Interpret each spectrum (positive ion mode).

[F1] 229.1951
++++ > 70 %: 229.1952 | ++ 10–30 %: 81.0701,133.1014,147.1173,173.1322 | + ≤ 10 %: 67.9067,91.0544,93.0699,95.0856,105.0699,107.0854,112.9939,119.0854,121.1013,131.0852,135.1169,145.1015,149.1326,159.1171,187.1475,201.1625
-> Ion formula C17H25+; adduct and structure open. Retention time: 5.3 min.
Fragment ions: m/z 81.0701 C6H9+ | m/z 91.0544 C7H7+ | m/z 93.0699 C7H9+ | m/z 95.0856 C7H11+ | m/z 105.0699 C8H9+ | m/z 107.0854 C8H11+ | m/z 119.0854 C9H11+ | m/z 121.1013 C9H13+ | m/z 131.0852 C10H11+ | m/z 133.1014 C10H13+ | m/z 135.1169 C10H15+ | m/z 145.1015 C11H13+ | m/z 147.1173 C11H15+ | m/z 149.1326 C11H17+ | m/z 159.1171 C12H15+ | m/z 173.1322 C13H17+ | m/z 187.1475 C14H19+ | m/z 229.1952 C17H25+ (precursor)

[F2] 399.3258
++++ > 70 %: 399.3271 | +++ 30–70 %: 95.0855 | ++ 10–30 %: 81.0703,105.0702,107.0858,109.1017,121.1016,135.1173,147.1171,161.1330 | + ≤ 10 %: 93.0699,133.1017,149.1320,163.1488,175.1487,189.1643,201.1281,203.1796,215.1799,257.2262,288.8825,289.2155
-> Ion formula C27H43O2+; adduct and structure open. Retention time: 6.0 min.
Structure candidates, most likely first: 3-hydroxy-5-cholestenoic acid, CC(CCCC(C)C1CCC2C3CC=C4CC(O)CCC4(C)C3CCC12C)C(=O)O as [M+H-H2O]+, p=7% | 3beta,7beta-Dihydroxy-5beta-cholestan-26-oic acid, CC(CCCC(C)C1CCC2C3C(O)CC4CC(O)CCC4(C)C3CCC12C)C(=O)O as [M+H-2H2O]+, p=6% | something else, p=87%
Fragment ions: m/z 81.0703 C6H9+ | m/z 93.0699 C7H9+ | m/z 95.0855 C7H11+ | m/z 105.0702 C8H9+ | m/z 107.0858 C8H11+ | m/z 109.1017 C8H13+ | m/z 121.1016 C9H13+ | m/z 133.1017 C10H13+ | m/z 135.1173 C10H15+ | m/z 147.1171 C11H15+ | m/z 149.1320 C11H17+ | m/z 161.1330 C12H17+ | m/z 163.1488 C12H19+ | m/z 175.1487 C13H19+ | m/z 189.1643 C14H21+ | m/z 201.1281 C14H17O+ | m/z 203.1796 C15H23+ | m/z 215.1799 C16H23+ | m/z 257.2262 C19H29+ | m/z 289.2155 C19H29O2+ | m/z 399.3271 C27H43O2+ (precursor)

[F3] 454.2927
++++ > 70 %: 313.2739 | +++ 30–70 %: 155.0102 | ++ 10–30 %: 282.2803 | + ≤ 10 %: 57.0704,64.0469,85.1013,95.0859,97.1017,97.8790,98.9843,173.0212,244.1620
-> [M+H]+ of LPE 16:0, C21H44NO7P (rule-based lipid annotation). Branching and the place of the chain on the backbone are not determined. Retention time: 6.2 min.
Fragment ions: m/z 57.0704 C4H9+ | m/z 85.1013 C6H13+ | m/z 95.0859 C7H11+ | m/z 97.1017 C7H13+ | m/z 98.9843 H4O4P+ | m/z 155.0102 C3H8O5P+ | m/z 173.0212 C3H10O6P+ | m/z 313.2739 C19H37O3+

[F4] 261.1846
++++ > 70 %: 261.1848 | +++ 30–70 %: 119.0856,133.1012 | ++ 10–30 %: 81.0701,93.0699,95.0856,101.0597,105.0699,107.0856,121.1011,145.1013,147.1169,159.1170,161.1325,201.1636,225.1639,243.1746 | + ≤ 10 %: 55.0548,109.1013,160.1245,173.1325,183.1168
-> Ion formula C17H25O2+; adduct and structure open. Possibly formed in the source. Retention time: 5.7 min.
Fragment ions: m/z 55.0548 C4H7+ | m/z 81.0701 C6H9+ | m/z 93.0699 C7H9+ | m/z 95.0856 C7H11+ | m/z 101.0597 C5H9O2+ | m/z 105.0699 C8H9+ | m/z 107.0856 C8H11+ | m/z 109.1013 C8H13+ | m/z 119.0856 C9H11+ | m/z 121.1011 C9H13+ | m/z 133.1012 C10H13+ | m/z 145.1013 C11H13+ | m/z 147.1169 C11H15+ | m/z 159.1170 C12H15+ | m/z 160.1245 C12H16+• | m/z 161.1325 C12H17+ | m/z 173.1325 C13H17+ | m/z 183.1168 C14H15+ | m/z 201.1636 C15H21+ | m/z 225.1639 C17H21+ | m/z 243.1746 C17H23O+ | m/z 261.1848 C17H25O2+ (precursor)

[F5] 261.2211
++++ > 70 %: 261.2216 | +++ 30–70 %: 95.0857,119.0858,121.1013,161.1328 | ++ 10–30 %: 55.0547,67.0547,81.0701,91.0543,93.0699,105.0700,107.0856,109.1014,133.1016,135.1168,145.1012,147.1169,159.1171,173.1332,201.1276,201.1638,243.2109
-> Ion formula C18H29O+; adduct and structure open. Retention time: 5.3 min.
Fragment ions: m/z 55.0547 C4H7+ | m/z 67.0547 C5H7+ | m/z 81.0701 C6H9+ | m/z 91.0543 C7H7+ | m/z 93.0699 C7H9+ | m/z 95.0857 C7H11+ | m/z 105.0700 C8H9+ | m/z 107.0856 C8H11+ | m/z 109.1014 C8H13+ | m/z 119.0858 C9H11+ | m/z 121.1013 C9H13+ | m/z 133.1016 C10H13+ | m/z 135.1168 C10H15+ | m/z 145.1012 C11H13+ | m/z 147.1169 C11H15+ | m/z 159.1171 C12H15+ | m/z 161.1328 C12H17+ | m/z 173.1332 C13H17+ | m/z 201.1638 C15H21+ | m/z 243.2109 C18H27+ | m/z 261.2216 C18H29O+ (precursor)

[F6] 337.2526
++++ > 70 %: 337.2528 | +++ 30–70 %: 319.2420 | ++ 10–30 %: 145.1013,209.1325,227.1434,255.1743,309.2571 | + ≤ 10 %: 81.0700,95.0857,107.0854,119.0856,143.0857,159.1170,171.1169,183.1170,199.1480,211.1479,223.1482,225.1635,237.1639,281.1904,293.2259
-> Ion formula C24H33O+; adduct and structure open. Retention time: 5.4 min.
Fragment ions: m/z 81.0700 C6H9+ | m/z 95.0857 C7H11+ | m/z 107.0854 C8H11+ | m/z 119.0856 C9H11+ | m/z 143.0857 C11H11+ | m/z 145.1013 C11H13+ | m/z 159.1170 C12H15+ | m/z 171.1169 C13H15+ | m/z 183.1170 C14H15+ | m/z 199.1480 C15H19+ | m/z 209.1325 C16H17+ | m/z 211.1479 C16H19+ | m/z 223.1482 C17H19+ | m/z 225.1635 C17H21+ | m/z 227.1434 C16H19O+ | m/z 237.1639 C18H21+ | m/z 255.1743 C18H23O+ | m/z 281.1904 C20H25O+ | m/z 293.2259 C22H29+ | m/z 309.2571 C23H33+ | m/z 319.2420 C24H31+ | m/z 337.2528 C24H33O+ (precursor)

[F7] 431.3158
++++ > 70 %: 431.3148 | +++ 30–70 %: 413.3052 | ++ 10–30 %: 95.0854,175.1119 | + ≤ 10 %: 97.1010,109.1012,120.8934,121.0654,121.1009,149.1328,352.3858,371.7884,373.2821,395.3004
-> Ion formula C27H43O4+; adduct and structure open. Retention time: 5.9 min.
Fragment ions: m/z 95.0854 C7H11+ | m/z 97.1010 C7H13+ | m/z 109.1012 C8H13+ | m/z 121.0654 C8H9O+ | m/z 121.1009 C9H13+ | m/z 149.1328 C11H17+ | m/z 175.1119 C12H15O+ | m/z 413.3052 C27H41O3+ | m/z 431.3148 C27H43O4+ (precursor)

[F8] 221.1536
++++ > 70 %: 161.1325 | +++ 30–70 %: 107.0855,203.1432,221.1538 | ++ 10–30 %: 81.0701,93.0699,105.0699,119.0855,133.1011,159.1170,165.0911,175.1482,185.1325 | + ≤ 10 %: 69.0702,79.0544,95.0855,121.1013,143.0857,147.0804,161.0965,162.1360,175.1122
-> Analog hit: Walleminone | C=C1CC(O)C(O)C(C)C(=O)CC2C1CC2(C)C | [M+H-H2O]+ | delta -14.0157 | -CH2. That gives C14H21O2+. The scaffold is a hypothesis. Retention time: 5.7 min.
Fragment ions: m/z 69.0702 C5H9+ | m/z 79.0544 C6H7+ | m/z 81.0701 C6H9+ | m/z 93.0699 C7H9+ | m/z 95.0855 C7H11+ | m/z 105.0699 C8H9+ | m/z 107.0855 C8H11+ | m/z 119.0855 C9H11+ | m/z 121.1013 C9H13+ | m/z 133.1011 C10H13+ | m/z 143.0857 C11H11+ | m/z 147.0804 C10H11O+ | m/z 159.1170 C12H15+ | m/z 161.0965 C11H13O+ | m/z 161.1325 C12H17+ | m/z 165.0911 C10H13O2+ | m/z 175.1122 C12H15O+ | m/z 175.1482 C13H19+ | m/z 185.1325 C14H17+ | m/z 203.1432 C14H19O+ | m/z 221.1538 C14H21O2+ (precursor)

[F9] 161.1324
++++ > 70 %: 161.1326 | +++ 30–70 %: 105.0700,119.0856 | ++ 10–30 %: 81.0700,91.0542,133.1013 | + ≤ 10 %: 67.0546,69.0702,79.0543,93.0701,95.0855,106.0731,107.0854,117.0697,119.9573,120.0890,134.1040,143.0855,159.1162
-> Ion formula C12H17+; adduct and structure open. Retention time: 5.8 min.
Fragment ions: m/z 67.0546 C5H7+ | m/z 69.0702 C5H9+ | m/z 81.0700 C6H9+ | m/z 91.0542 C7H7+ | m/z 93.0701 C7H9+ | m/z 105.0700 C8H9+ | m/z 119.0856 C9H11+ | m/z 133.1013 C10H13+ | m/z 161.1326 C12H17+ (precursor)

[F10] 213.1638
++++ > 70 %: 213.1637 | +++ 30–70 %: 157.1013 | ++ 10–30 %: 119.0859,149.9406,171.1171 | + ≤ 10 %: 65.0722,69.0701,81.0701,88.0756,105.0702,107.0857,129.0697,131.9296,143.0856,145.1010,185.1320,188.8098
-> Ion formula C16H21+; adduct and structure open. Possibly formed in the source. Retention time: 5.8 min.
Fragment ions: m/z 69.0701 C5H9+ | m/z 81.0701 C6H9+ | m/z 105.0702 C8H9+ | m/z 107.0857 C8H11+ | m/z 119.0859 C9H11+ | m/z 129.0697 C10H9+ | m/z 143.0856 C11H11+ | m/z 145.1010 C11H13+ | m/z 157.1013 C12H13+ | m/z 171.1171 C13H15+ | m/z 185.1320 C14H17+ | m/z 213.1637 C16H21+ (precursor)

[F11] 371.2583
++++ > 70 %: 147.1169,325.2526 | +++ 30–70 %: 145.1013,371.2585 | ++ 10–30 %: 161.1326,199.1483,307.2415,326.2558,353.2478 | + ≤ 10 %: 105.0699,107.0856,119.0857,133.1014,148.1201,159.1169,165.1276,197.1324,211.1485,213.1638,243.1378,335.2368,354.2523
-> Ion formula C24H35O3+; adduct and structure open. Retention time: 5.5 min.
Fragment ions: m/z 105.0699 C8H9+ | m/z 107.0856 C8H11+ | m/z 119.0857 C9H11+ | m/z 133.1014 C10H13+ | m/z 145.1013 C11H13+ | m/z 147.1169 C11H15+ | m/z 159.1169 C12H15+ | m/z 161.1326 C12H17+ | m/z 165.1276 C11H17O+ | m/z 197.1324 C15H17+ | m/z 199.1483 C15H19+ | m/z 211.1485 C16H19+ | m/z 213.1638 C16H21+ | m/z 307.2415 C23H31+ | m/z 325.2526 C23H33O+ | m/z 335.2368 C24H31O+ | m/z 353.2478 C24H33O2+ | m/z 371.2585 C24H35O3+ (precursor)

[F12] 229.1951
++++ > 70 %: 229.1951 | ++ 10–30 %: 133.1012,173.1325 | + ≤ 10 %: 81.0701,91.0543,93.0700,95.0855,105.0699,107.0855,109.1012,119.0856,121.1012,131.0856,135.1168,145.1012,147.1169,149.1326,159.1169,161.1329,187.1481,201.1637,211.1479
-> Ion formula C17H25+; adduct and structure open. Retention time: 5.7 min.
Fragment ions: m/z 81.0701 C6H9+ | m/z 91.0543 C7H7+ | m/z 93.0700 C7H9+ | m/z 95.0855 C7H11+ | m/z 105.0699 C8H9+ | m/z 107.0855 C8H11+ | m/z 109.1012 C8H13+ | m/z 119.0856 C9H11+ | m/z 121.1012 C9H13+ | m/z 131.0856 C10H11+ | m/z 133.1012 C10H13+ | m/z 135.1168 C10H15+ | m/z 145.1012 C11H13+ | m/z 147.1169 C11H15+ | m/z 149.1326 C11H17+ | m/z 159.1169 C12H15+ | m/z 161.1329 C12H17+ | m/z 173.1325 C13H17+ | m/z 187.1481 C14H19+ | m/z 201.1637 C15H21+ | m/z 229.1951 C17H25+ (precursor)

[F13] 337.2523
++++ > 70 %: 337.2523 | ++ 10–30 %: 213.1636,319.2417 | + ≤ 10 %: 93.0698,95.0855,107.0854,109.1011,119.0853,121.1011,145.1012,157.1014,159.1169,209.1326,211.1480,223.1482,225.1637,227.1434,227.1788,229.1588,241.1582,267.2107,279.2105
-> Ion formula C24H33O+; adduct and structure open. Retention time: 5.8 min.
Fragment ions: m/z 93.0698 C7H9+ | m/z 95.0855 C7H11+ | m/z 107.0854 C8H11+ | m/z 109.1011 C8H13+ | m/z 119.0853 C9H11+ | m/z 121.1011 C9H13+ | m/z 145.1012 C11H13+ | m/z 157.1014 C12H13+ | m/z 159.1169 C12H15+ | m/z 209.1326 C16H17+ | m/z 211.1480 C16H19+ | m/z 213.1636 C16H21+ | m/z 223.1482 C17H19+ | m/z 225.1637 C17H21+ | m/z 227.1434 C16H19O+ | m/z 227.1788 C17H23+ | m/z 229.1588 C16H21O+ | m/z 241.1582 C17H21O+ | m/z 267.2107 C20H27+ | m/z 279.2105 C21H27+ | m/z 319.2417 C24H31+ | m/z 337.2523 C24H33O+ (precursor)

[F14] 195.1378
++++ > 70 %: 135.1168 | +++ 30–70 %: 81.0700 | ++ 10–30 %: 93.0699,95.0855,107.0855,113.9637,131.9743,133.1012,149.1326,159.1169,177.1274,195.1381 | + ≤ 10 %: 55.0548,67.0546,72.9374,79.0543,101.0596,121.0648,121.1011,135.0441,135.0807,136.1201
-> Likely formula C12H18O2 ([M+H]+, ion C12H19O2+). Retention time: 5.7 min.
Fragment ions: m/z 55.0548 C4H7+ | m/z 79.0543 C6H7+ | m/z 81.0700 C6H9+ | m/z 93.0699 C7H9+ | m/z 95.0855 C7H11+ | m/z 101.0596 C5H9O2+ | m/z 107.0855 C8H11+ | m/z 121.1011 C9H13+ | m/z 133.1012 C10H13+ | m/z 135.1168 C10H15+ | m/z 149.1326 C11H17+ | m/z 159.1169 C12H15+ | m/z 177.1274 C12H17O+ | m/z 195.1381 C12H19O2+ (precursor)

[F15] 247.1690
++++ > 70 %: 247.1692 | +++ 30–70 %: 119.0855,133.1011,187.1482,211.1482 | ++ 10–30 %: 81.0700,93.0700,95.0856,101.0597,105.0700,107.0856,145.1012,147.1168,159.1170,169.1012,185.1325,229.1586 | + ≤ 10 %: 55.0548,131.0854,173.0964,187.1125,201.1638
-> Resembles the [M+H-H2O]+ spectrum of 7-methylidene-10-oxo-4-propan-2-ylundec-5-enoic acid (C=C(C=CC(CCC(=O)O)C(C)C)CCC(C)=O, m/z 235.1693); the precursor differs by +C. That gives C16H23O2+. Treat the relationship as a lead only. Retention time: 5.7 min.
Fragment ions: m/z 55.0548 C4H7+ | m/z 81.0700 C6H9+ | m/z 93.0700 C7H9+ | m/z 95.0856 C7H11+ | m/z 101.0597 C5H9O2+ | m/z 105.0700 C8H9+ | m/z 107.0856 C8H11+ | m/z 119.0855 C9H11+ | m/z 131.0854 C10H11+ | m/z 133.1011 C10H13+ | m/z 145.1012 C11H13+ | m/z 147.1168 C11H15+ | m/z 159.1170 C12H15+ | m/z 169.1012 C13H13+ | m/z 173.0964 C12H13O+ | m/z 185.1325 C14H17+ | m/z 187.1125 C13H15O+ | m/z 187.1482 C14H19+ | m/z 211.1482 C16H19+ | m/z 229.1586 C16H21O+ | m/z 247.1692 C16H23O2+ (precursor)

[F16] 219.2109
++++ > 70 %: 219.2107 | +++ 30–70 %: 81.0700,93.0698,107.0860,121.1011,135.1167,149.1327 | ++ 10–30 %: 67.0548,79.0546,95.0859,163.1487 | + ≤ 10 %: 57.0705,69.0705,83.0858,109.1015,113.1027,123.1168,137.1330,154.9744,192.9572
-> Ion formula C16H27+; adduct and structure open. Retention time: 6.2 min.
Fragment ions: m/z 57.0705 C4H9+ | m/z 67.0548 C5H7+ | m/z 69.0705 C5H9+ | m/z 79.0546 C6H7+ | m/z 81.0700 C6H9+ | m/z 83.0858 C6H11+ | m/z 93.0698 C7H9+ | m/z 95.0859 C7H11+ | m/z 107.0860 C8H11+ | m/z 109.1015 C8H13+ | m/z 121.1011 C9H13+ | m/z 123.1168 C9H15+ | m/z 135.1167 C10H15+ | m/z 137.1330 C10H17+ | m/z 149.1327 C11H17+ | m/z 163.1487 C12H19+ | m/z 219.2107 C16H27+ (precursor)

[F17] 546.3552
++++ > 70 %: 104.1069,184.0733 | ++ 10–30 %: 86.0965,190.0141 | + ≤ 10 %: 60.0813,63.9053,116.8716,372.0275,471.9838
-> lysophosphatidylcholine; LPC 20:3; C28H52NO7P; [M+H]+. The chain is known only by its carbons and double bonds. Retention time: 6.3 min.
Fragment ions: m/z 60.0813 C3H10N+ | m/z 86.0965 C5H12N+ | m/z 104.1069 C5H14NO+ | m/z 184.0733 C5H15NO4P+

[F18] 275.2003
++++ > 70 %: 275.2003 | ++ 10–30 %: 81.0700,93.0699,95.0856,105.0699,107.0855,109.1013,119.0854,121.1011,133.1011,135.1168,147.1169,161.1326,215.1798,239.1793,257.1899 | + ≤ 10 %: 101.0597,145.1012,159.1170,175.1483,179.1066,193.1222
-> Ion formula C18H27O2+; adduct and structure open. Retention time: 5.7 min.
Fragment ions: m/z 81.0700 C6H9+ | m/z 93.0699 C7H9+ | m/z 95.0856 C7H11+ | m/z 101.0597 C5H9O2+ | m/z 105.0699 C8H9+ | m/z 107.0855 C8H11+ | m/z 109.1013 C8H13+ | m/z 119.0854 C9H11+ | m/z 121.1011 C9H13+ | m/z 133.1011 C10H13+ | m/z 135.1168 C10H15+ | m/z 145.1012 C11H13+ | m/z 147.1169 C11H15+ | m/z 159.1170 C12H15+ | m/z 161.1326 C12H17+ | m/z 175.1483 C13H19+ | m/z 179.1066 C11H15O2+ | m/z 193.1222 C12H17O2+ | m/z 215.1798 C16H23+ | m/z 239.1793 C18H23+ | m/z 257.1899 C18H25O+ | m/z 275.2003 C18H27O2+ (precursor)

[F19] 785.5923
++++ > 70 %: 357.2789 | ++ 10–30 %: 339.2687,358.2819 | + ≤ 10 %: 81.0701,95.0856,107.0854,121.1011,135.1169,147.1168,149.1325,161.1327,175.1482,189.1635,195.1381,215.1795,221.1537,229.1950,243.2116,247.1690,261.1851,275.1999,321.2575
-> Ion formula C48H81O8+; adduct and structure open. Retention time: 5.8 min.
Structure candidates for C24H40O4 [2M+H]+, most likely first: Deoxycholic acid, CC(CCC(=O)O)C1CCC2C3CCC4CC(O)CCC4(C)C3CC(O)C12C, p=30% | ChenoDeoxyCholic acid, CC(CCC(=O)O)C1CCC2C3C(O)CC4CC(O)CCC4(C)C3CCC12C, p=13% | Hyodeoxycholic acid, CC(CCC(=O)O)C1CCC2C3CC(O)C4CC(O)CCC4(C)C3CCC12C, p=5% | CC(CCC(=O)O)C1CCC2C3CCC4CC(O)CCC4(C)C3C(O)CC12C, p=4% | 1beta,3alpha-Dihydroxy-5beta-cholan-24-oic Acid, CC(CCC(=O)O)C1CCC2C3CCC4CC(O)CC(O)C4(C)C3CCC12C, p=3% | something else, p=45%
Fragment ions: m/z 81.0701 C6H9+ | m/z 95.0856 C7H11+ | m/z 121.1011 C9H13+ | m/z 135.1169 C10H15+ | m/z 147.1168 C11H15+ | m/z 161.1327 C12H17+ | m/z 175.1482 C13H19+ | m/z 195.1381 C12H19O2+ | m/z 215.1795 C16H23+ | m/z 221.1537 C14H21O2+ | m/z 229.1950 C17H25+ | m/z 243.2116 C18H27+ | m/z 275.1999 C18H27O2+ | m/z 321.2575 C24H33+ | m/z 339.2687 C24H35O+ | m/z 357.2789 C24H37O2+

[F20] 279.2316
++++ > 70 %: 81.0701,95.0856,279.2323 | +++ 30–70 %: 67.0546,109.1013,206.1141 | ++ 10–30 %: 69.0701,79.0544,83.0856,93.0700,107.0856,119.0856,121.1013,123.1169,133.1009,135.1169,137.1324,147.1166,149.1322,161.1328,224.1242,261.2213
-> Ion formula C18H31O2+; adduct and structure open. Retention time: 5.3 min.
Fragment ions: m/z 67.0546 C5H7+ | m/z 69.0701 C5H9+ | m/z 79.0544 C6H7+ | m/z 81.0701 C6H9+ | m/z 83.0856 C6H11+ | m/z 93.0700 C7H9+ | m/z 95.0856 C7H11+ | m/z 107.0856 C8H11+ | m/z 109.1013 C8H13+ | m/z 119.0856 C9H11+ | m/z 121.1013 C9H13+ | m/z 123.1169 C9H15+ | m/z 133.1009 C10H13+ | m/z 135.1169 C10H15+ | m/z 137.1324 C10H17+ | m/z 147.1166 C11H15+ | m/z 149.1322 C11H17+ | m/z 161.1328 C12H17+ | m/z 261.2213 C18H29O+ | m/z 279.2323 C18H31O2+ (precursor)

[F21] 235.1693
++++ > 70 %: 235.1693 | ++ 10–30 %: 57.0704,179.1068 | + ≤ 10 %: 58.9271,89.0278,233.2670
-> Likely formula C15H22O2 ([M+H]+, ion C15H23O2+). Retention time: 6.3 min.
Structure candidates for C15H22O2 [M+H]+, most likely first: 3,5-Ditert-butyl-4-hydroxybenzaldehyde, CC(C)(C)c1cc(C=O)cc(C(C)(C)C)c1O, p=41% | 3,5-Di-tert-butylsalicylaldehyde, CC(C)(C)c1cc(C=O)c(O)c(C(C)(C)C)c1, p=7% | something else, p=52%
Fragment ions: m/z 57.0704 C4H9+ | m/z 179.1068 C11H15O2+ | m/z 235.1693 C15H23O2+ (precursor)

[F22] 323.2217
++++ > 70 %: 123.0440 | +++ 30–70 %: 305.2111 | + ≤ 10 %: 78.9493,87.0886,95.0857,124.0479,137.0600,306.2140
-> Likely formula C19H30O4 ([M+H]+, ion C19H31O4+). Retention time: 5.7 min.
Structure candidates for C19H30O4 [M+H]+, most likely first: O=C(O)CCCCCCCCCCCCc1cc(O)cc(O)c1 (in silico), p=17% | something else, p=83%
Fragment ions: m/z 123.0440 C7H7O2+ | m/z 305.2111 C19H29O3+

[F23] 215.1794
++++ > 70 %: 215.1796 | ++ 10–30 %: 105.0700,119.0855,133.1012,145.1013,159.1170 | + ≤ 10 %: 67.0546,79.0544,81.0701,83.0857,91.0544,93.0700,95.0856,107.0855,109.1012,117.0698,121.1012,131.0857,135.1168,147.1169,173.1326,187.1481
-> Ion formula C16H23+; adduct and structure open. Retention time: 5.7 min.
Fragment ions: m/z 67.0546 C5H7+ | m/z 79.0544 C6H7+ | m/z 81.0701 C6H9+ | m/z 83.0857 C6H11+ | m/z 91.0544 C7H7+ | m/z 93.0700 C7H9+ | m/z 95.0856 C7H11+ | m/z 105.0700 C8H9+ | m/z 107.0855 C8H11+ | m/z 109.1012 C8H13+ | m/z 117.0698 C9H9+ | m/z 119.0855 C9H11+ | m/z 121.1012 C9H13+ | m/z 131.0857 C10H11+ | m/z 133.1012 C10H13+ | m/z 135.1168 C10H15+ | m/z 145.1013 C11H13+ | m/z 147.1169 C11H15+ | m/z 159.1170 C12H15+ | m/z 173.1326 C13H17+ | m/z 187.1481 C14H19+ | m/z 215.1796 C16H23+ (precursor)

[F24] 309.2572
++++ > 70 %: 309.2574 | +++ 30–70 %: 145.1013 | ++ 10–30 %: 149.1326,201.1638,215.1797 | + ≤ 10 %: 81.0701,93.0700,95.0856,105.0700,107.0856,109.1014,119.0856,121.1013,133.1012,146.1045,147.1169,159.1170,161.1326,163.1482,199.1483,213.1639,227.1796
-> Ion formula C23H33+; adduct and structure open. Possibly formed in the source. Retention time: 5.4 min.
Fragment ions: m/z 81.0701 C6H9+ | m/z 93.0700 C7H9+ | m/z 95.0856 C7H11+ | m/z 105.0700 C8H9+ | m/z 107.0856 C8H11+ | m/z 109.1014 C8H13+ | m/z 119.0856 C9H11+ | m/z 121.1013 C9H13+ | m/z 133.1012 C10H13+ | m/z 145.1013 C11H13+ | m/z 147.1169 C11H15+ | m/z 149.1326 C11H17+ | m/z 159.1170 C12H15+ | m/z 161.1326 C12H17+ | m/z 163.1482 C12H19+ | m/z 199.1483 C15H19+ | m/z 201.1638 C15H21+ | m/z 213.1639 C16H21+ | m/z 215.1797 C16H23+ | m/z 227.1796 C17H23+ | m/z 309.2574 C23H33+ (precursor)

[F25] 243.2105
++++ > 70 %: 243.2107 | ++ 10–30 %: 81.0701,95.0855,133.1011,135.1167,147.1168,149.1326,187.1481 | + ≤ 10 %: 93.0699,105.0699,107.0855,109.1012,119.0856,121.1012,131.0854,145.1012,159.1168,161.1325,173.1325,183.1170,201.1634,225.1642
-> Ion formula C18H27+; adduct and structure open. Retention time: 5.7 min.
Fragment ions: m/z 81.0701 C6H9+ | m/z 93.0699 C7H9+ | m/z 95.0855 C7H11+ | m/z 105.0699 C8H9+ | m/z 107.0855 C8H11+ | m/z 109.1012 C8H13+ | m/z 119.0856 C9H11+ | m/z 121.1012 C9H13+ | m/z 131.0854 C10H11+ | m/z 133.1011 C10H13+ | m/z 135.1167 C10H15+ | m/z 145.1012 C11H13+ | m/z 147.1168 C11H15+ | m/z 149.1326 C11H17+ | m/z 159.1168 C12H15+ | m/z 161.1325 C12H17+ | m/z 173.1325 C13H17+ | m/z 187.1481 C14H19+ | m/z 201.1634 C15H21+ | m/z 243.2107 C18H27+ (precursor)

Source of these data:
Organism: Rattus
MS platform: Q Exactive
Preparation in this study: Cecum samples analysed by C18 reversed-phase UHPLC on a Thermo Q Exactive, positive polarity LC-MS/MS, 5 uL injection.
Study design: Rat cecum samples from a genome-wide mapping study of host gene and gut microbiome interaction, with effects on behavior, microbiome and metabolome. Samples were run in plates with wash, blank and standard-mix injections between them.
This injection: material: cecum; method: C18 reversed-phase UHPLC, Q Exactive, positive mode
Data set: SEED - Rat Cecum
